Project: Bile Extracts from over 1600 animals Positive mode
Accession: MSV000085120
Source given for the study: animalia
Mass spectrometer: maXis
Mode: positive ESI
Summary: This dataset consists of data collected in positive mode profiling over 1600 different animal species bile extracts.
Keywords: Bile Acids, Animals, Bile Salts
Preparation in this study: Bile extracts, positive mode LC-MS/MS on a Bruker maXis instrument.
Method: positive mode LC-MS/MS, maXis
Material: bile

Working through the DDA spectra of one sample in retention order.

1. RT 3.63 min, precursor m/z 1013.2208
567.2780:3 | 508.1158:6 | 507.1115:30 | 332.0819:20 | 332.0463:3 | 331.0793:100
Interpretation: Ion formula C46H45O26+; adduct and structure open. (p = 0.96).
Structure candidates for C23H22O13 [2M+H]+, most likely first: COc1ccc(-c2cc(=O)c3c(O)c(OCO)c(OC4OC(C(=O)O)C(O)C(O)C4O)cc3o2)cc1 (0.10); 7-GlcA tricin, COc1cc(-c2cc(=O)c3c(O)cc(OC4OC(C(=O)O)C(O)C(O)C4O)cc3o2)cc(OC)c1O (0.06); something else (0.84)
Peaks: 331.0793: C17H15O7+; 507.1115: C23H23O13+

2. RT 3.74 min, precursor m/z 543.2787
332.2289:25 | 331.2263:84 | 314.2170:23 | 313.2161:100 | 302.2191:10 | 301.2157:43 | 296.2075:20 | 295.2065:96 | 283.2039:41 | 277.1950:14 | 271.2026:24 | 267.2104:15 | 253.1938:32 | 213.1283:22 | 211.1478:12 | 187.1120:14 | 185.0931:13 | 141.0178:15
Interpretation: Likely formula C27H42O11 ([M+H]+, ion C27H43O11+). Likely class: Steroids and steroid derivatives. (p = 0.90).
Structure candidates for C27H42O11 [M+H]+, most likely first: CC12CCC(OC3OC(C(=O)O)C(O)C(O)C3O)CC1CCC1C2C(O)CC2(C)C1CCC2(O)C(=O)CO (0.08); CC12CCC(O)CC1CCC1C2C(O)CC2(C)C1CCC2(O)C(=O)COC1OC(C(=O)O)C(O)C(O)C1O (0.07); something else (0.85)
Peaks: 141.0178: C6H5O4+; 187.1120: C13H15O+; 211.1478: C16H19+; 213.1283: C15H17O+; 253.1938: C19H25+; 267.2104: C20H27+; 277.1950: C21H25+; 283.2039: C20H27O+; 295.2065: C21H27O+; 301.2157: C20H29O2+; 313.2161: C21H29O2+; 331.2263: C21H31O3+

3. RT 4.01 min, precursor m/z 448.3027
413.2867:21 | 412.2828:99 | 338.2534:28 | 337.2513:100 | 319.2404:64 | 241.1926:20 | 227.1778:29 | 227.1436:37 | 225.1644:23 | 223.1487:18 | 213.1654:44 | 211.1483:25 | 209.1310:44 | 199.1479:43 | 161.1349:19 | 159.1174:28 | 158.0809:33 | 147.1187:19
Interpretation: [M+H-H2O]+, C26H43NO6, C12CC(O)C3(C)C(C(C)CCC(=O)NCC(=O)O)CCC3C1C(O)CC1CC(O)CCC12C, glycocholic acid [level 2].
Peaks: 158.0809: C7H12NO3+; 159.1174: C12H15+; 199.1479: C15H19+; 209.1310: C16H17+; 211.1483: C16H19+; 223.1487: C17H19+; 225.1644: C17H21+; 227.1436: C16H19O+; 227.1778: C17H23+; 319.2404: C24H31+; 337.2513: C24H33O+; 412.2828: C26H38NO3+ (loss of 2 H2O)

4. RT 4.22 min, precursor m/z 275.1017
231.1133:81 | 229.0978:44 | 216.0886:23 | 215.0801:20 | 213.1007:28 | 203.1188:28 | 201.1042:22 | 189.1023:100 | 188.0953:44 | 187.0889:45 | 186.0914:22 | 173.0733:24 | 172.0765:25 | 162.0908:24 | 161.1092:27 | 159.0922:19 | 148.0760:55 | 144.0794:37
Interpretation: Likely formula C14H14N2O4 ([M+H]+, ion C14H15N2O4+). (p = 0.73).
Peaks: 144.0794: C10H10N+; 148.0760: C9H10NO+; 159.0922: C10H11N2+; 162.0908: C10H12NO+; 172.0765: C11H10NO+; 186.0914: C12H12NO+ (loss of C2H3NO3); 189.1023: C11H13N2O+ (loss of C3H2O3); 203.1188: C12H15N2O+ (loss of C2O3); 213.1007: C13H13N2O+ (loss of CH2O3); 215.0801: C12H11N2O2+ (loss of C2H4O2); 229.0978: C13H13N2O2+ (loss of CH2O2); 231.1133: C13H15N2O2+ (loss of CO2)

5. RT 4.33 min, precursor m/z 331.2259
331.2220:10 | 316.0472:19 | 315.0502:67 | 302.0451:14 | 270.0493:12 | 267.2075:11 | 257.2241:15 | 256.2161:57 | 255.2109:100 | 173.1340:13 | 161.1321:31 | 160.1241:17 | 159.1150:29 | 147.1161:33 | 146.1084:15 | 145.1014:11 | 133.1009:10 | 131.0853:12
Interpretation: Ion formula C21H31O3+; adduct and structure open. (p = 0.97).
Peaks: 131.0853: C10H11+; 133.1009: C10H13+; 145.1014: C11H13+; 147.1161: C11H15+; 161.1321: C12H17+; 255.2109: C19H27+ (loss of C2H4O3); 257.2241: C19H29+ (loss of C2H2O3)

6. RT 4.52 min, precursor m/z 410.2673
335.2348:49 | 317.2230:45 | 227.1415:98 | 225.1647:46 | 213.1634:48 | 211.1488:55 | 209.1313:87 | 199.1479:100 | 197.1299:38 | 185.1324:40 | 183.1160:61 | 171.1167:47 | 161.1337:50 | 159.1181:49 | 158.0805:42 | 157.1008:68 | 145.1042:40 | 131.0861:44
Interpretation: Ion formula C26H36NO3+; adduct and structure open. May be an in-source fragment. (p = 0.92).
Peaks: 131.0861: C10H11+; 157.1008: C12H13+; 158.0805: C7H12NO3+; 171.1167: C13H15+; 183.1160: C14H15+; 185.1324: C14H17+; 199.1479: C15H19+; 209.1313: C16H17+; 211.1488: C16H19+; 213.1634: C16H21+; 225.1647: C17H21+; 227.1415: C16H19O+; 335.2348: C24H31O+ (loss of C2H5NO2)

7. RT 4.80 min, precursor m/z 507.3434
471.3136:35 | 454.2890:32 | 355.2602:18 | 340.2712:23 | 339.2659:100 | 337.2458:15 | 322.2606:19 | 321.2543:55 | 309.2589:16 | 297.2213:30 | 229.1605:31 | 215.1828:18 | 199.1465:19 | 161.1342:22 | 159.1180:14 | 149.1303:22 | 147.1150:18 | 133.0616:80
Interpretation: Formula C28H46N2O6, ion [M+H]+. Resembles Asn-DCA (C(=O)(O)C(CC(N)=O)NC(=O)CCC(C)C1CCC2C3CCC4CC(O)CCC4(C)C3CC(O)C12C) but not peak for peak; possibly an isomer. The isomer Asn-HDCA (CC(CCC(=O)NC(CC(N)=O)C(=O)O)C1CCC2C3CC(O)C4CC(O)CCC4(C)C3CCC12C) fits about as well.
Peaks: 133.0616: C4H9N2O3+; 199.1465: C15H19+; 297.2213: C21H29O+; 321.2543: C19H33N2O2+

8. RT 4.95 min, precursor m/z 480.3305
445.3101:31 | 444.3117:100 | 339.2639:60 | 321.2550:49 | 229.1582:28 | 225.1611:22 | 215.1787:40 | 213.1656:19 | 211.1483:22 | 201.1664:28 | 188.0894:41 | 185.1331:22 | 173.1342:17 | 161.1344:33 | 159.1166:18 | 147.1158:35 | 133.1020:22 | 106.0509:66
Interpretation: Likely formula C27H45NO6 ([M+H]+, ion C27H46NO6+). Likely class: Steroids and steroid derivatives. (p = 0.98).
Peaks: 106.0509: C3H8NO3+; 133.1020: C10H13+; 147.1158: C11H15+; 159.1166: C12H15+; 185.1331: C14H17+; 211.1483: C16H19+; 215.1787: C16H23+; 229.1582: C16H21O+; 321.2550: C24H33+; 444.3117: C27H42NO4+ (loss of 2 H2O)

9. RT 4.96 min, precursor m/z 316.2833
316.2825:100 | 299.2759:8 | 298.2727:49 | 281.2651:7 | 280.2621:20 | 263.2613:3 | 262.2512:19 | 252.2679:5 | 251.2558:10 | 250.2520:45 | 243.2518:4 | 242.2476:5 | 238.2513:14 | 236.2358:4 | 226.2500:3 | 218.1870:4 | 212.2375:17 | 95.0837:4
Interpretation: Likely formula C18H37NO3 ([M+H]+, ion C18H38NO3+). (p = 0.91).
Structure candidates for C18H37NO3 [M+H]+, most likely first: 2-(hydroxymethyl)-5-tridecylpyrrolidine-3,4-diol, CCCCCCCCCCCCCC1NC(CO)C(O)C1O (0.30); 2-tridecylpiperidine-3,4,5-triol, CCCCCCCCCCCCCC1NCC(O)C(O)C1O (0.17); something else (0.53)
Peaks: 212.2375: C14H30N+; 236.2358: C16H30N+ (loss of C2H8O3); 238.2513: C16H32N+ (loss of C2H6O3); 242.2476: C15H32NO+ (loss of C3H6O2); 250.2520: C17H32N+ (loss of CH6O3); 252.2679: C17H34N+ (loss of CH2O2 + H2O); 262.2512: C18H32N+ (loss of 3 H2O); 280.2621: C18H34NO+ (loss of 2 H2O); 298.2727: C18H36NO2+ (loss of H2O); 316.2825: C18H38NO3+ (precursor)

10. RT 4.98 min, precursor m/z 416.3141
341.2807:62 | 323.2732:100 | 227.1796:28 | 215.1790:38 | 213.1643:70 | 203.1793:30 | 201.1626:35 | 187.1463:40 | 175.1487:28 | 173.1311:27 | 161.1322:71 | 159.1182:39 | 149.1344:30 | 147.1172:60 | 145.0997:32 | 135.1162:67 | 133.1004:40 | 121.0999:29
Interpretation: Ion formula C26H42NO3+; adduct and structure open. (p = 1.00).
Peaks: 121.0999: C9H13+; 133.1004: C10H13+; 135.1162: C10H15+; 145.0997: C11H13+; 147.1172: C11H15+; 161.1322: C12H17+; 173.1311: C13H17+; 175.1487: C13H19+; 187.1463: C14H19+; 201.1626: C15H21+; 203.1793: C15H23+; 213.1643: C16H21+; 215.1790: C16H23+; 227.1796: C17H23+; 323.2732: C24H35+ (loss of C2H7NO3); 341.2807: C24H37O+ (loss of C2H5NO2)

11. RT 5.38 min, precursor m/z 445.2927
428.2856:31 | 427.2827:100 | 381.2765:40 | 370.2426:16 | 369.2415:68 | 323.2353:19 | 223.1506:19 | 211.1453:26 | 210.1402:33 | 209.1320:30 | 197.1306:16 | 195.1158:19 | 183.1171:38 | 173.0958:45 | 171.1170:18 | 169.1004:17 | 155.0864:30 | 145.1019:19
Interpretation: Ion formula C27H41O5+; adduct and structure open. (p = 0.97).
Peaks: 145.1019: C11H13+; 155.0864: C12H11+; 169.1004: C13H13+; 171.1170: C13H15+; 173.0958: C12H13O+; 183.1171: C14H15+; 195.1158: C15H15+; 197.1306: C15H17+; 209.1320: C16H17+; 323.2353: C23H31O+; 369.2415: C24H33O3+ (loss of C3H8O2); 381.2765: C26H37O2+ (loss of CH2O2 + H2O); 427.2827: C27H39O4+ (loss of H2O)

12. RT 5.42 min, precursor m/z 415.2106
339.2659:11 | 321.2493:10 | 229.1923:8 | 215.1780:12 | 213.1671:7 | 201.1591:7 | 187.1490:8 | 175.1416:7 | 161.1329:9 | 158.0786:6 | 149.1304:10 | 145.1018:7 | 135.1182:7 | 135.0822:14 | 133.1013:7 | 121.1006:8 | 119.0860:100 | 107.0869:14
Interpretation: Ion formula C24H31O6+; adduct and structure open. (p = 0.96).
Peaks: 119.0860: C9H11+; 121.1006: C9H13+; 133.1013: C10H13+; 145.1018: C11H13+; 161.1329: C12H17+; 187.1490: C14H19+; 215.1780: C16H23+

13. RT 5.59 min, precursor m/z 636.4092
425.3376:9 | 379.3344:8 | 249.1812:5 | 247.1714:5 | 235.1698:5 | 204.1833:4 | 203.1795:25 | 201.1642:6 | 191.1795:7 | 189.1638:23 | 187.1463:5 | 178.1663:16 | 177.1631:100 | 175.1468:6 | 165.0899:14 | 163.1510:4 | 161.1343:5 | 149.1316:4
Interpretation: Likely formula C35H54O9 ([M+NH4]+, ion C35H58NO9+). (p = 0.97).
Peaks: 149.1316: C11H17+; 165.0899: C10H13O2+; 175.1468: C13H19+; 177.1631: C13H21+; 189.1638: C14H21+; 191.1795: C14H23+; 201.1642: C15H21+; 203.1795: C15H23+; 235.1698: C15H23O2+; 379.3344: C28H43+; 425.3376: C29H45O2+

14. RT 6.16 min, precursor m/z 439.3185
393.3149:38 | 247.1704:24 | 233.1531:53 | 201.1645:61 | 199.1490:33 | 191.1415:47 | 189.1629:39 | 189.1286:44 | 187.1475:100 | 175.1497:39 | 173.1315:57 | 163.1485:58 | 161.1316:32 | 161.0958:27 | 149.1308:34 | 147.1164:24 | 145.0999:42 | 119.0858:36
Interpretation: Ion formula C29H43O3+; adduct and structure open. (p = 1.00).
Peaks: 119.0858: C9H11+; 145.0999: C11H13+; 147.1164: C11H15+; 161.0958: C11H13O+; 161.1316: C12H17+; 163.1485: C12H19+; 173.1315: C13H17+; 187.1475: C14H19+; 189.1286: C13H17O+; 189.1629: C14H21+; 191.1415: C13H19O+; 199.1490: C15H19+; 201.1645: C15H21+; 233.1531: C15H21O2+; 247.1704: C16H23O2+; 393.3149: C28H41O+ (loss of CH2O2)

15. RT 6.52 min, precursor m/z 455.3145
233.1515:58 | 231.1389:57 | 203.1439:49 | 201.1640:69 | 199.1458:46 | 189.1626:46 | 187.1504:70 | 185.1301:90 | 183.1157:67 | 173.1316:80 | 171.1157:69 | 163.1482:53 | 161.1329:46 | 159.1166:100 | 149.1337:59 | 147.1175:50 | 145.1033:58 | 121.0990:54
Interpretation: Ion formula C29H43O4+; adduct and structure open. (p = 0.99).
Peaks: 147.1175: C11H15+; 159.1166: C12H15+; 161.1329: C12H17+; 163.1482: C12H19+; 171.1157: C13H15+; 173.1316: C13H17+; 183.1157: C14H15+; 189.1626: C14H21+; 201.1640: C15H21+; 203.1439: C14H19O+; 231.1389: C15H19O2+; 233.1515: C15H21O2+

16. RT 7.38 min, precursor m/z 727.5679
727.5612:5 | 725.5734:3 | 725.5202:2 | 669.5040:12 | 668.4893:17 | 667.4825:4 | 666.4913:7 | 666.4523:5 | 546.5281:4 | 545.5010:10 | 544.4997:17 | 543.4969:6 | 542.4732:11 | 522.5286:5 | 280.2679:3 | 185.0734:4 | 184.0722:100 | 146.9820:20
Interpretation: Ion formula C39H81N2NaO6P+; adduct and structure open. (p = 0.92).
Peaks: 146.9820: C2H5NaO4P+

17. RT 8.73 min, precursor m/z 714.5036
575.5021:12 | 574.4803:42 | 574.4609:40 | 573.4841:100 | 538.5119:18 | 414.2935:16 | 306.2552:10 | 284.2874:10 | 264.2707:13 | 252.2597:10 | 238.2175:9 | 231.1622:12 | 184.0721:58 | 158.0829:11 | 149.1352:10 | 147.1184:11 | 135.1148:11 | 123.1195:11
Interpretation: Ion formula C39H73NO8P+; adduct and structure open. Likely class: Glycerophospholipids. (p = 0.99).
Peaks: 184.0721: C5H15NO4P+; 238.2175: C15H28NO+; 573.4841: C37H65O4+; 574.4609: C32H65NO5P+; 574.4803: C36H64NO4+; 575.5021: C37H67O4+

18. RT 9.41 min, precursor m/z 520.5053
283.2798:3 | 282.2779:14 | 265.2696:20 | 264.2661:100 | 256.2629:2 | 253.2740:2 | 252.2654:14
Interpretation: Ion formula C34H66NO2+; adduct and structure open. (p = 1.00).
Peaks: 264.2661: C18H34N+; 282.2779: C18H36NO+

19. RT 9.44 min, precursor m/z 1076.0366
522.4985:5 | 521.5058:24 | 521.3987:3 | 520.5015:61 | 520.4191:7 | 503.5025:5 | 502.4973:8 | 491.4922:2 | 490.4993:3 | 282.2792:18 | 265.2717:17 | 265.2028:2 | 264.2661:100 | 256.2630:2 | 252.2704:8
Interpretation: Ion formula C68H135N2O6+; adduct and structure open. Likely class: Sphingolipids. (p = 1.00).
Peaks: 264.2661: C18H34N+; 282.2792: C18H36NO+; 502.4973: C34H64NO+

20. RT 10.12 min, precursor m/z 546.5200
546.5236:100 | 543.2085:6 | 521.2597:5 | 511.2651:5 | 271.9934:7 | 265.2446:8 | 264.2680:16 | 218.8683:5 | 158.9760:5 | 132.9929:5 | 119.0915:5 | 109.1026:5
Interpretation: Lipid: Cer 18:1;O2/18:1 (C36H69NO3, [M+H-H2O]+).
Peaks: 264.2680: C18H34N+; 546.5236: C36H68NO2+ (precursor)

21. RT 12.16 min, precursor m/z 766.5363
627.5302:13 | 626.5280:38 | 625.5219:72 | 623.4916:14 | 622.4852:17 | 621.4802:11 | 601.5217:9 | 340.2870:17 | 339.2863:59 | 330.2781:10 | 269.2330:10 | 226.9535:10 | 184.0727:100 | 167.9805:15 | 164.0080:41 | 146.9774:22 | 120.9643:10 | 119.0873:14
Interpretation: Ion formula C43H77NO8P+; adduct and structure open. (p = 0.98).
Peaks: 184.0727: C5H15NO4P+; 330.2781: C22H36NO+; 339.2863: C21H39O3+; 622.4852: C40H64NO4+; 625.5219: C41H69O4+; 626.5280: C37H73NO4P+
